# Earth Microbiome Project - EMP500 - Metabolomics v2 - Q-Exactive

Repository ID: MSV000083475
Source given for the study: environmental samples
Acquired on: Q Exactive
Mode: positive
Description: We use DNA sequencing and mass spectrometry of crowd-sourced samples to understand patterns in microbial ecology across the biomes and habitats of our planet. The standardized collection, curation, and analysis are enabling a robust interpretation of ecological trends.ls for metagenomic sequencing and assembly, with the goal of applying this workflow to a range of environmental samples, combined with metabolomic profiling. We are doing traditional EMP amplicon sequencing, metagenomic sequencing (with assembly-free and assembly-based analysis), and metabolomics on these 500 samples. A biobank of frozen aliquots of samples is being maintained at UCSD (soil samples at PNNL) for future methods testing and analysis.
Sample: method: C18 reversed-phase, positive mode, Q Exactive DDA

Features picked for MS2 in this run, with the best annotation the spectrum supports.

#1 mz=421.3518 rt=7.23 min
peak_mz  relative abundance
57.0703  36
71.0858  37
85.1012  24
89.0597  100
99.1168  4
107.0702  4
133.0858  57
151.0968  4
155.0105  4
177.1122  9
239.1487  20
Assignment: Ion C23H49O6+, likely [M+H]+ of C23H48O6; structure open. Likely class: Organooxygen compounds. (p = 0.98).
Peak formulas, by exact mass: 57.0703 = C4H9+ | 71.0858 = C5H11+ | 85.1012 = C6H13+ | 107.0702 = C4H11O3+ | 239.1487 = C10H23O6+
Structure candidates for C23H48O6 [M+H]+, most likely first: 2-[2-[2-[2-(2-tridecoxyethoxy)ethoxy]ethoxy]ethoxy]ethanol, CCCCCCCCCCCCCOCCOCCOCCOCCOCCO: 48% | none of these: 52%

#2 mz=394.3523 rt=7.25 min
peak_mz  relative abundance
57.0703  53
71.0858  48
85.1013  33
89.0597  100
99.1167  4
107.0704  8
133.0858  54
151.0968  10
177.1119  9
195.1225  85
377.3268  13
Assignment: Ion C21H48NO5+, likely [M+NH4]+ of C21H44O5; structure open. Likely class: Organooxygen compounds. (p = 0.99).
Peak formulas, by exact mass: 57.0703 = C4H9+ | 71.0858 = C5H11+ | 85.1013 = C6H13+ | 107.0704 = C4H11O3+ | 151.0968 = C6H15O4+ | 195.1225 = C8H19O5+ | 377.3268 = C21H45O5+
Structure candidates for C21H44O5 [M+NH4]+, most likely first: 2-[2-[2-(2-tridecoxyethoxy)ethoxy]ethoxy]ethanol, CCCCCCCCCCCCCOCCOCCOCCOCCO: 30% | 2-[2-[2-[2-(11-methyldodecoxy)ethoxy]ethoxy]ethoxy]ethanol, CC(C)CCCCCCCCCCOCCOCCOCCOCCO: 5% | none of these: 65%

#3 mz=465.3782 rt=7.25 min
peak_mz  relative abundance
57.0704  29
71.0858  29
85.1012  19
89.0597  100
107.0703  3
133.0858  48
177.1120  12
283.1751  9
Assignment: Ion C25H53O7+, likely [M+H]+ of C25H52O7; structure open. Likely class: Organooxygen compounds. (p = 0.97).
Peak formulas, by exact mass: 57.0704 = C4H9+ | 71.0858 = C5H11+ | 85.1012 = C6H13+ | 283.1751 = C12H27O7+
Structure candidates for C25H52O7 [M+H]+, most likely first: CCCCCCCCCCCCCOCCOCCOCCOCCOCCOCCO: 30% | CC(C)CCCCCCCCCCOCCOCCOCCOCCOCCOCCO: 12% | none of these: 58%

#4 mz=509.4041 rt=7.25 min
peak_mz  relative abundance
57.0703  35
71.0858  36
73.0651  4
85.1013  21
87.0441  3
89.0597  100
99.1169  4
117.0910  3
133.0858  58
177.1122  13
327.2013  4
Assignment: Ion C27H57O8+, likely [M+H]+ of C27H56O8; structure open. Likely class: Organooxygen compounds. (p = 0.99).
Peak formulas, by exact mass: 57.0703 = C4H9+ | 71.0858 = C5H11+ | 73.0651 = C4H9O+ | 85.1013 = C6H13+
Structure candidates for C27H56O8 [M+H]+, most likely first: CCCCCCCCCCCCCOCCOCCOCCOCCOCCOCCOCCO: 30% | CC(C)CCCCCCCCCCOCCOCCOCCOCCOCCOCCOCCO: 10% | none of these: 60%

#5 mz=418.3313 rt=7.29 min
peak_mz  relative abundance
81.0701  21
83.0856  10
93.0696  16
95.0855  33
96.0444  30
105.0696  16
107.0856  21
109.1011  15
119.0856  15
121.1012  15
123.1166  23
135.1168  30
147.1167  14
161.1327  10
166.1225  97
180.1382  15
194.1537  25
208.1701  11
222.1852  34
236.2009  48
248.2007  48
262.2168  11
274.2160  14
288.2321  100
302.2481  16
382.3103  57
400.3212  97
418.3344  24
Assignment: Composition C26H44NO3+; not identified further. (p = 1.00).
Peak formulas, by exact mass: 81.0701 = C6H9+ | 83.0856 = C6H11+ | 93.0696 = C7H9+ | 95.0855 = C7H11+ | 96.0444 = C5H6NO+ | 105.0696 = C8H9+ | 107.0856 = C8H11+ | 109.1011 = C8H13+ | 119.0856 = C9H11+ | 121.1012 = C9H13+ | 123.1166 = C9H15+ | 135.1168 = C10H15+ | 147.1167 = C11H15+ | 161.1327 = C12H17+ | 166.1225 = C10H16NO+ | 180.1382 = C11H18NO+ | 194.1537 = C12H20NO+ | 208.1701 = C13H22NO+ | 222.1852 = C14H24NO+ | 236.2009 = C15H26NO+ | 248.2007 = C16H26NO+ | 262.2168 = C17H28NO+ | 274.2160 = C18H28NO+ | 288.2321 = C19H30NO+ | 302.2481 = C20H32NO+ | 382.3103 = C26H40NO+ | 400.3212 = C26H42NO2+ | 418.3344 = C26H44NO3+ (precursor)

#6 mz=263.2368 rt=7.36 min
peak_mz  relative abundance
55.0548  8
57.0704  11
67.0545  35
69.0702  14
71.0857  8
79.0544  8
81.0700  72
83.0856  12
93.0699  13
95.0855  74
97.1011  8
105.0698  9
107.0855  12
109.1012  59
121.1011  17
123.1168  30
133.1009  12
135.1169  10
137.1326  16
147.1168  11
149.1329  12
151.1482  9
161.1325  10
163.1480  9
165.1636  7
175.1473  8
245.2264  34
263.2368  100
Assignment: Composition C18H31O+; not identified further. Likely class: Fatty Acyls. (p = 1.00).
Peak formulas, by exact mass: 55.0548 = C4H7+ | 57.0704 = C4H9+ | 67.0545 = C5H7+ | 69.0702 = C5H9+ | 71.0857 = C5H11+ | 79.0544 = C6H7+ | 81.0700 = C6H9+ | 83.0856 = C6H11+ | 93.0699 = C7H9+ | 95.0855 = C7H11+ | 97.1011 = C7H13+ | 105.0698 = C8H9+ | 107.0855 = C8H11+ | 109.1012 = C8H13+ | 121.1011 = C9H13+ | 123.1168 = C9H15+ | 133.1009 = C10H13+ | 135.1169 = C10H15+ | 137.1326 = C10H17+ | 147.1168 = C11H15+ | 149.1329 = C11H17+ | 151.1482 = C11H19+ | 161.1325 = C12H17+ | 163.1480 = C12H19+ | 165.1636 = C12H21+ | 175.1473 = C13H19+ | 245.2264 = C18H29+ | 263.2368 = C18H31O+ (precursor)

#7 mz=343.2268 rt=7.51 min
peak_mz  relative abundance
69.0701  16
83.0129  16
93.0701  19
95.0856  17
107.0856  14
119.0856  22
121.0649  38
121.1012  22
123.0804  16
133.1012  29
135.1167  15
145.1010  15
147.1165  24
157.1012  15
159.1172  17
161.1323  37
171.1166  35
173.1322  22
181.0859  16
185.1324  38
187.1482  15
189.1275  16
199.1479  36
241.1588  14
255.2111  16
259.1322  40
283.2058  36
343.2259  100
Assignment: Composition C22H31O3+; not identified further. (p = 1.00).
Peak formulas, by exact mass: 69.0701 = C5H9+ | 83.0129 = C4H3O2+ | 93.0701 = C7H9+ | 95.0856 = C7H11+ | 107.0856 = C8H11+ | 119.0856 = C9H11+ | 121.0649 = C8H9O+ | 121.1012 = C9H13+ | 123.0804 = C8H11O+ | 133.1012 = C10H13+ | 135.1167 = C10H15+ | 145.1010 = C11H13+ | 147.1165 = C11H15+ | 157.1012 = C12H13+ | 159.1172 = C12H15+ | 161.1323 = C12H17+ | 171.1166 = C13H15+ | 173.1322 = C13H17+ | 181.0859 = C10H13O3+ | 185.1324 = C14H17+ | 187.1482 = C14H19+ | 189.1275 = C13H17O+ | 199.1479 = C15H19+ | 241.1588 = C17H21O+ | 255.2111 = C19H27+ | 259.1322 = C16H19O3+ | 283.2058 = C20H27O+ | 343.2259 = C22H31O3+ (precursor)

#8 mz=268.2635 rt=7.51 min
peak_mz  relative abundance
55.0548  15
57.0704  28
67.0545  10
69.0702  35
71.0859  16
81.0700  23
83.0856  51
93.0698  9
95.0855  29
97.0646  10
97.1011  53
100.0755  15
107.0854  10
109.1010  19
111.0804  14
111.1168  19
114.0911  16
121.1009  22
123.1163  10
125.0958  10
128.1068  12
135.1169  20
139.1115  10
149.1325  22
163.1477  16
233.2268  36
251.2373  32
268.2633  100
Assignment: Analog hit: FA 18:1 amide | [M+H]+ | delta -14.0157 | -CH2. That gives C17H33NO ([M+H]+). Probably one CH2 fewer (demethylated form or lower homolog); the site is not known.
Peak formulas, by exact mass: 55.0548 = C4H7+ | 57.0704 = C4H9+ | 67.0545 = C5H7+ | 69.0702 = C5H9+ | 71.0859 = C5H11+ | 81.0700 = C6H9+ | 83.0856 = C6H11+ | 93.0698 = C7H9+ | 95.0855 = C7H11+ | 97.0646 = C6H9O+ | 97.1011 = C7H13+ | 100.0755 = C5H10NO+ | 107.0854 = C8H11+ | 109.1010 = C8H13+ | 111.0804 = C7H11O+ | 111.1168 = C8H15+ | 114.0911 = C6H12NO+ | 121.1009 = C9H13+ | 123.1163 = C9H15+ | 125.0958 = C8H13O+ | 128.1068 = C7H14NO+ | 135.1169 = C10H15+ | 139.1115 = C9H15O+ | 233.2268 = C17H29+ | 251.2373 = C17H31O+ | 268.2633 = C17H34NO+ (precursor)

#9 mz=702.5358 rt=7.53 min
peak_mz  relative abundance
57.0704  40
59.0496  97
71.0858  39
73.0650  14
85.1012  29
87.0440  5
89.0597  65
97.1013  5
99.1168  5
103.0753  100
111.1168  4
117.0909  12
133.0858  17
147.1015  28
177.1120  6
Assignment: Ion C35H76NO12+, likely [M+NH4]+ of C35H72O12; structure open. Likely class: Organooxygen compounds. (p = 0.98).
Peak formulas, by exact mass: 57.0704 = C4H9+ | 59.0496 = C3H7O+ | 71.0858 = C5H11+ | 73.0650 = C4H9O+ | 85.1012 = C6H13+ | 87.0440 = C4H7O2+ | 89.0597 = C4H9O2+ | 97.1013 = C7H13+ | 99.1168 = C7H15+ | 103.0753 = C5H11O2+ | 117.0909 = C6H13O2+ | 133.0858 = C6H13O3+ | 147.1015 = C7H15O3+ | 177.1120 = C8H17O4+
Structure candidates for C35H72O12 [M+NH4]+, most likely first: CCCCCCCCCCCCOCCOCCOCCOCCOCCOCCOCCOCCOCCOCCOCCOC: 50% | none of these: 50%

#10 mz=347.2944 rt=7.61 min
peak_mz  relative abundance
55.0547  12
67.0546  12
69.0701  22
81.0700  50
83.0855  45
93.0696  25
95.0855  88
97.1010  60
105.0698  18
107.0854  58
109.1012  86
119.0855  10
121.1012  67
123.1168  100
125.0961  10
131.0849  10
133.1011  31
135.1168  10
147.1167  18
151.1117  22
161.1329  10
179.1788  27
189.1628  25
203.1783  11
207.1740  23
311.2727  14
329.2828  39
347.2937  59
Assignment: Composition C23H39O2+; not identified further. (p = 0.99).
Peak formulas, by exact mass: 55.0547 = C4H7+ | 67.0546 = C5H7+ | 69.0701 = C5H9+ | 81.0700 = C6H9+ | 83.0855 = C6H11+ | 93.0696 = C7H9+ | 95.0855 = C7H11+ | 97.1010 = C7H13+ | 105.0698 = C8H9+ | 107.0854 = C8H11+ | 109.1012 = C8H13+ | 119.0855 = C9H11+ | 121.1012 = C9H13+ | 123.1168 = C9H15+ | 125.0961 = C8H13O+ | 131.0849 = C10H11+ | 133.1011 = C10H13+ | 135.1168 = C10H15+ | 147.1167 = C11H15+ | 151.1117 = C10H15O+ | 161.1329 = C12H17+ | 179.1788 = C13H23+ | 207.1740 = C14H23O+ | 311.2727 = C23H35+ | 329.2828 = C23H37O+ | 347.2937 = C23H39O2+ (precursor)

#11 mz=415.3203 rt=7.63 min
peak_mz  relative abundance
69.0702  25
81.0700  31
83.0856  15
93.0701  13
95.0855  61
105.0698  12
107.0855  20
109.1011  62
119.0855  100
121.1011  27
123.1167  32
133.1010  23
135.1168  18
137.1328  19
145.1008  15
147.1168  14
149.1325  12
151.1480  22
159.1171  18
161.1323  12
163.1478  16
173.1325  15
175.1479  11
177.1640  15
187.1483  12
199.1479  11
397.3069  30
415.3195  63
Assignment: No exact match. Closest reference: 24-oxocholesterol (LMST01010133), CC(C)C(=O)CCC(C)C1CCC2C3CC=C4CC(O)CCC4(C)C3CCC12C ([M+H-H2O]+ 383.3308), shifted by +31.9898 (+O2). That gives C27H43O3+. The link is tentative.
Peak formulas, by exact mass: 69.0702 = C5H9+ | 81.0700 = C6H9+ | 83.0856 = C6H11+ | 93.0701 = C7H9+ | 95.0855 = C7H11+ | 105.0698 = C8H9+ | 107.0855 = C8H11+ | 109.1011 = C8H13+ | 119.0855 = C9H11+ | 121.1011 = C9H13+ | 123.1167 = C9H15+ | 133.1010 = C10H13+ | 135.1168 = C10H15+ | 137.1328 = C10H17+ | 145.1008 = C11H13+ | 147.1168 = C11H15+ | 149.1325 = C11H17+ | 159.1171 = C12H15+ | 161.1323 = C12H17+ | 163.1478 = C12H19+ | 173.1325 = C13H17+ | 175.1479 = C13H19+ | 177.1640 = C13H21+ | 187.1483 = C14H19+ | 199.1479 = C15H19+ | 415.3195 = C27H43O3+ (precursor)

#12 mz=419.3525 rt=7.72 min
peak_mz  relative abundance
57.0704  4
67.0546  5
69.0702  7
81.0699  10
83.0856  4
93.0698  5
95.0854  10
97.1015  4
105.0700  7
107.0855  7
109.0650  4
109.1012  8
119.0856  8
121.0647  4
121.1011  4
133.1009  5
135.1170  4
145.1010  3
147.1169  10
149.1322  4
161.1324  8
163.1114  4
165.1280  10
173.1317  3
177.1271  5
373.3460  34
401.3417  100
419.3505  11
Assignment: Composition C27H47O3+; not identified further. (p = 1.00).
Peak formulas, by exact mass: 57.0704 = C4H9+ | 67.0546 = C5H7+ | 69.0702 = C5H9+ | 81.0699 = C6H9+ | 83.0856 = C6H11+ | 93.0698 = C7H9+ | 95.0854 = C7H11+ | 105.0700 = C8H9+ | 107.0855 = C8H11+ | 109.0650 = C7H9O+ | 109.1012 = C8H13+ | 119.0856 = C9H11+ | 121.1011 = C9H13+ | 133.1009 = C10H13+ | 135.1170 = C10H15+ | 147.1169 = C11H15+ | 149.1322 = C11H17+ | 161.1324 = C12H17+ | 165.1280 = C11H17O+ | 177.1271 = C12H17O+ | 373.3460 = C26H45O+ | 401.3417 = C27H45O2+ | 419.3505 = C27H47O3+ (precursor)

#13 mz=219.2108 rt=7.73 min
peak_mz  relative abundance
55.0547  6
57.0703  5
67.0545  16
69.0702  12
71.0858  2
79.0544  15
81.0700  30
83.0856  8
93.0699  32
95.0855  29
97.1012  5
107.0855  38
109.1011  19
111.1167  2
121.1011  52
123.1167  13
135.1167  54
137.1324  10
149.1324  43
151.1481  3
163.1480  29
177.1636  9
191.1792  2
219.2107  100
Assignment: Composition C16H27+; not identified further. (p = 1.00).
Peak formulas, by exact mass: 55.0547 = C4H7+ | 57.0703 = C4H9+ | 67.0545 = C5H7+ | 69.0702 = C5H9+ | 71.0858 = C5H11+ | 79.0544 = C6H7+ | 81.0700 = C6H9+ | 83.0856 = C6H11+ | 93.0699 = C7H9+ | 95.0855 = C7H11+ | 97.1012 = C7H13+ | 107.0855 = C8H11+ | 109.1011 = C8H13+ | 121.1011 = C9H13+ | 123.1167 = C9H15+ | 135.1167 = C10H15+ | 137.1324 = C10H17+ | 149.1324 = C11H17+ | 151.1481 = C11H19+ | 163.1480 = C12H19+ | 177.1636 = C13H21+ | 219.2107 = C16H27+ (precursor)

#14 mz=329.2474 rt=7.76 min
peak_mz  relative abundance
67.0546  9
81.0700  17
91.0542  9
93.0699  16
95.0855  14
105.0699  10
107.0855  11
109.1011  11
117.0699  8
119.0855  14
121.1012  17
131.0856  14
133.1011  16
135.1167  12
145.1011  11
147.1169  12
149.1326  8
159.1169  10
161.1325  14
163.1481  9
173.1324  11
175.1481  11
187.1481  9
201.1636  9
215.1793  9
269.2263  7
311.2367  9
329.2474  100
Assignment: Composition C22H33O2+; not identified further. Likely class: Fatty Acyls. (p = 1.00).
Peak formulas, by exact mass: 67.0546 = C5H7+ | 81.0700 = C6H9+ | 91.0542 = C7H7+ | 93.0699 = C7H9+ | 95.0855 = C7H11+ | 105.0699 = C8H9+ | 107.0855 = C8H11+ | 109.1011 = C8H13+ | 117.0699 = C9H9+ | 119.0855 = C9H11+ | 121.1012 = C9H13+ | 131.0856 = C10H11+ | 133.1011 = C10H13+ | 135.1167 = C10H15+ | 145.1011 = C11H13+ | 147.1169 = C11H15+ | 149.1326 = C11H17+ | 159.1169 = C12H15+ | 161.1325 = C12H17+ | 163.1481 = C12H19+ | 173.1324 = C13H17+ | 175.1481 = C13H19+ | 187.1481 = C14H19+ | 201.1636 = C15H21+ | 215.1793 = C16H23+ | 269.2263 = C20H29+ | 311.2367 = C22H31O+ | 329.2474 = C22H33O2+ (precursor)

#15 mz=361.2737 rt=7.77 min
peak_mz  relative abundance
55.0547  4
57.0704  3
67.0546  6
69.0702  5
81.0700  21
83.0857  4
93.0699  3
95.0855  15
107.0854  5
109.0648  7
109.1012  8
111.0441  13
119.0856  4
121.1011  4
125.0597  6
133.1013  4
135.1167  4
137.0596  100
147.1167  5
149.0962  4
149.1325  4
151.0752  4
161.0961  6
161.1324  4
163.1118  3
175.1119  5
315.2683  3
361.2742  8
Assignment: Composition C23H37O3+; not identified further. (p = 0.99).
Peak formulas, by exact mass: 67.0546 = C5H7+ | 69.0702 = C5H9+ | 81.0700 = C6H9+ | 95.0855 = C7H11+ | 107.0854 = C8H11+ | 109.0648 = C7H9O+ | 109.1012 = C8H13+ | 111.0441 = C6H7O2+ | 121.1011 = C9H13+ | 125.0597 = C7H9O2+ | 135.1167 = C10H15+ | 137.0596 = C8H9O2+ | 147.1167 = C11H15+ | 161.0961 = C11H13O+ | 161.1324 = C12H17+ | 175.1119 = C12H15O+ | 361.2742 = C23H37O3+ (precursor)

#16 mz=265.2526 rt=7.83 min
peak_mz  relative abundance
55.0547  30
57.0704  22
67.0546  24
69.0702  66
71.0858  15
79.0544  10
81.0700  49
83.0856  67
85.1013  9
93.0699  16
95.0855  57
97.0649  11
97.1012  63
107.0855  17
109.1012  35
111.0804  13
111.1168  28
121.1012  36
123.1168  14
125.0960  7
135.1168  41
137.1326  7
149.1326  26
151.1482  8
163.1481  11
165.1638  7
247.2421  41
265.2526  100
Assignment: Composition C18H33O+; not identified further. Likely class: Fatty Acyls. (p = 1.00).
Peak formulas, by exact mass: 55.0547 = C4H7+ | 57.0704 = C4H9+ | 67.0546 = C5H7+ | 69.0702 = C5H9+ | 71.0858 = C5H11+ | 79.0544 = C6H7+ | 81.0700 = C6H9+ | 83.0856 = C6H11+ | 85.1013 = C6H13+ | 93.0699 = C7H9+ | 95.0855 = C7H11+ | 97.0649 = C6H9O+ | 97.1012 = C7H13+ | 107.0855 = C8H11+ | 109.1012 = C8H13+ | 111.0804 = C7H11O+ | 111.1168 = C8H15+ | 121.1012 = C9H13+ | 123.1168 = C9H15+ | 125.0960 = C8H13O+ | 135.1168 = C10H15+ | 137.1326 = C10H17+ | 149.1326 = C11H17+ | 151.1482 = C11H19+ | 163.1481 = C12H19+ | 165.1638 = C12H21+ | 247.2421 = C18H31+ | 265.2526 = C18H33O+ (precursor)

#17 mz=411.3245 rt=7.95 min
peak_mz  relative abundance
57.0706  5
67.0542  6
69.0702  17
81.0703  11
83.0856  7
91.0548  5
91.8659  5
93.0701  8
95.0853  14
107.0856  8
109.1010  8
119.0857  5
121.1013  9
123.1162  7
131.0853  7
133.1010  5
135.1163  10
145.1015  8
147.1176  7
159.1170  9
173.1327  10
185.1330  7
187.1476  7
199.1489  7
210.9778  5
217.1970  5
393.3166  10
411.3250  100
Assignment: Composition C28H43O2+; not identified further. (p = 1.00).
Peak formulas, by exact mass: 57.0706 = C4H9+ | 67.0542 = C5H7+ | 69.0702 = C5H9+ | 81.0703 = C6H9+ | 83.0856 = C6H11+ | 91.0548 = C7H7+ | 93.0701 = C7H9+ | 95.0853 = C7H11+ | 107.0856 = C8H11+ | 109.1010 = C8H13+ | 119.0857 = C9H11+ | 121.1013 = C9H13+ | 123.1162 = C9H15+ | 131.0853 = C10H11+ | 133.1010 = C10H13+ | 135.1163 = C10H15+ | 145.1015 = C11H13+ | 147.1176 = C11H15+ | 159.1170 = C12H15+ | 173.1327 = C13H17+ | 185.1330 = C14H17+ | 187.1476 = C14H19+ | 199.1489 = C15H19+ | 393.3166 = C28H41O+ | 411.3250 = C28H43O2+ (precursor)
Structure candidates for C28H44O3 [M+H-H2O]+, most likely first: Ergosterol peroxide, CC(C)C(C)C=CC(C)C1CCC2C1(C)CCC1C23C=CC2(CC(O)CCC12C)OO3: 22% | none of these: 78%

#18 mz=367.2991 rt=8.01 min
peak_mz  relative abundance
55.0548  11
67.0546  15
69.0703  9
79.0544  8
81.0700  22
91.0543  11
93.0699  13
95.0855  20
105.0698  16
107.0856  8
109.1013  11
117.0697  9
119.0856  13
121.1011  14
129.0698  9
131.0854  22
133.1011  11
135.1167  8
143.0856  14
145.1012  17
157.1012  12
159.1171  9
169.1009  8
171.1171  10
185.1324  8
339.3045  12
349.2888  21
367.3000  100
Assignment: Composition C26H39O+; not identified further. (p = 0.96).
Peak formulas, by exact mass: 55.0548 = C4H7+ | 67.0546 = C5H7+ | 69.0703 = C5H9+ | 79.0544 = C6H7+ | 81.0700 = C6H9+ | 91.0543 = C7H7+ | 93.0699 = C7H9+ | 95.0855 = C7H11+ | 105.0698 = C8H9+ | 107.0856 = C8H11+ | 109.1013 = C8H13+ | 117.0697 = C9H9+ | 119.0856 = C9H11+ | 121.1011 = C9H13+ | 129.0698 = C10H9+ | 131.0854 = C10H11+ | 133.1011 = C10H13+ | 135.1167 = C10H15+ | 143.0856 = C11H11+ | 145.1012 = C11H13+ | 157.1012 = C12H13+ | 159.1171 = C12H15+ | 169.1009 = C13H13+ | 171.1171 = C13H15+ | 185.1324 = C14H17+ | 339.3045 = C25H39+ | 349.2888 = C26H37+ | 367.3000 = C26H39O+ (precursor)

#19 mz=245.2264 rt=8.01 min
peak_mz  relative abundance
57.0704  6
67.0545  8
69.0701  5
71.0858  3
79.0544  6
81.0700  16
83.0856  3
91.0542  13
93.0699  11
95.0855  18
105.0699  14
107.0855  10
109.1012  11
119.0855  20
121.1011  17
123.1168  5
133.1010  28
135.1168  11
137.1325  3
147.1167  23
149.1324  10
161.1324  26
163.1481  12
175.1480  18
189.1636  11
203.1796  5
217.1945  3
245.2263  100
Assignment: Composition C18H29+; not identified further. (p = 1.00).
Peak formulas, by exact mass: 57.0704 = C4H9+ | 67.0545 = C5H7+ | 69.0701 = C5H9+ | 71.0858 = C5H11+ | 79.0544 = C6H7+ | 81.0700 = C6H9+ | 83.0856 = C6H11+ | 91.0542 = C7H7+ | 93.0699 = C7H9+ | 95.0855 = C7H11+ | 105.0699 = C8H9+ | 107.0855 = C8H11+ | 109.1012 = C8H13+ | 119.0855 = C9H11+ | 121.1011 = C9H13+ | 123.1168 = C9H15+ | 133.1010 = C10H13+ | 135.1168 = C10H15+ | 137.1325 = C10H17+ | 147.1167 = C11H15+ | 149.1324 = C11H17+ | 161.1324 = C12H17+ | 163.1481 = C12H19+ | 175.1480 = C13H19+ | 189.1636 = C14H21+ | 203.1796 = C15H23+ | 217.1945 = C16H25+ | 245.2263 = C18H29+ (precursor)

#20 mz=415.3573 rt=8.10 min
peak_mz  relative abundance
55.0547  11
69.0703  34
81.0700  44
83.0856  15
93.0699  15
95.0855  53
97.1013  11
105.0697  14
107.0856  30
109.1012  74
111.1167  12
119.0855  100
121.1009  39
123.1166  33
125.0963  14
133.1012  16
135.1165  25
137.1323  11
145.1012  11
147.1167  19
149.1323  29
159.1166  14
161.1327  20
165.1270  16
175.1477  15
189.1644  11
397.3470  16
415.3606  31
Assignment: Ion C28H47O2+, likely [M+H]+ of C28H46O2; structure open. Likely class: Steroids and steroid derivatives. (p = 0.81).
Peak formulas, by exact mass: 55.0547 = C4H7+ | 69.0703 = C5H9+ | 81.0700 = C6H9+ | 83.0856 = C6H11+ | 93.0699 = C7H9+ | 95.0855 = C7H11+ | 97.1013 = C7H13+ | 105.0697 = C8H9+ | 107.0856 = C8H11+ | 109.1012 = C8H13+ | 111.1167 = C8H15+ | 119.0855 = C9H11+ | 121.1009 = C9H13+ | 123.1166 = C9H15+ | 125.0963 = C8H13O+ | 133.1012 = C10H13+ | 135.1165 = C10H15+ | 137.1323 = C10H17+ | 145.1012 = C11H13+ | 147.1167 = C11H15+ | 149.1323 = C11H17+ | 159.1166 = C12H15+ | 161.1327 = C12H17+ | 165.1270 = C11H17O+ | 175.1477 = C13H19+ | 189.1644 = C14H21+ | 397.3470 = C28H45O+ | 415.3606 = C28H47O2+ (precursor)
Structure candidates for C28H46O2 [M+H]+, most likely first: 7-Ketocampesterol, CC(C)C(C)CCC(C)C1CCC2C3C(=O)C=C4CC(O)CCC4(C)C3CCC12C: 12% | CC(C)C(C)CCC(C)C1CCC2C3C(C=O)=C4CC(O)CCC4(C)C3CCC12C: 10% | 5a-Campestan-3,6-dion, CC(C)C(C)CCC(C)C1CCC2C3CC(=O)C4CC(=O)CCC4(C)C3CCC12C: 4% | CCC(CCCC1CCC2C3C(=O)C=C4CC(O)CCC4(C)C3CCC12C)C(C)C: 4% | CC(CCCC(C)(C)C)C1CCC2C3C(=O)C=C4CC(O)CCC4(C)C3CCC12C: 3% | none of these: 67%
